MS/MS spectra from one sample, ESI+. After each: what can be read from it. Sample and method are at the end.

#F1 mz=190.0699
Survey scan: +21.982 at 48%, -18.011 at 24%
84.045 100 C4H6NO+
56.048 82 C3H6N+
50.014 66
44.980 64
42.033 52 C2H4N+
72.938 31
130.050 29 C5H8NO3+ (C2H4O2 lost)
85.049 27
Identity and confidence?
Likely formula C7H11NO5 ([M+H]+, ion C7H12NO5+). tR 2.8 min. Energy setting: 20.
Ranked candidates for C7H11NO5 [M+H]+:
0.47 N-acetyl-dl-glutamic acid, CC(=O)NC(CCC(=O)O)C(=O)O
0.53 not listed

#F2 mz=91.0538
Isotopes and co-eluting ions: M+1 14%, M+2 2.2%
65.038 100 C5H5+ (C2H2 lost)
41.038 27 C3H5+ (C4H2 lost)
66.041 21
63.023 20 C5H3+ (C2H4 lost)
91.055 20 precursor
50.016 17 C4H2+•
62.014 14
53.002 12
51.023 11 C4H3+ (C3H4 lost)
54.010 8
What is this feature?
The ion is C7H7+. tR 2.9 min. Energy setting: 20.

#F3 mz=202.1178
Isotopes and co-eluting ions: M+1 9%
71.060 100 C3H7N2+
70.065 85 C4H8N+
44.049 26 C2H6N+
71.050 24 C4H7O+
41.039 23 C3H5+
57.045 18 C2H5N2+
43.054 13 C3H7+
69.033 11 C4H5O+
42.033 6 C2H4N+
46.064 6 C2H8N+
158.127 5 C7H16N3O+ (CO2 lost)
202.117 5 precursor
72.063 4
Which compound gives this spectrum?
Likely formula C8H15N3O3 ([M+H]+, ion C8H16N3O3+). Likely class: Carboxylic acids and derivatives. tR 3.0 min. Energy setting: 20.
Ranked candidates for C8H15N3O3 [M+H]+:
0.35 2-Oxo-5-(3,3-dimethylguanidine-1-yl)pentanoic acid, CN(C)C(N)=NCCCC(=O)C(=O)O
0.26 5-(3,3'-dimethylguanidino)-2-oxopentanoate, CN=C(NC)NCCCC(=O)C(=O)O
0.05 CN(C)NC=NCCCC(=O)C(=O)O
0.34 not listed

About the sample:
Source: Homo sapiens
Mass spectrometer: Bruker TIMS tof MS
Study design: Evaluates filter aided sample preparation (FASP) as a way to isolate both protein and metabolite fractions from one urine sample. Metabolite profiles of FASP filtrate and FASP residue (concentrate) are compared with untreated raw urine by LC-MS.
Material: urine
Extract: FASP residue (concentrate)
Run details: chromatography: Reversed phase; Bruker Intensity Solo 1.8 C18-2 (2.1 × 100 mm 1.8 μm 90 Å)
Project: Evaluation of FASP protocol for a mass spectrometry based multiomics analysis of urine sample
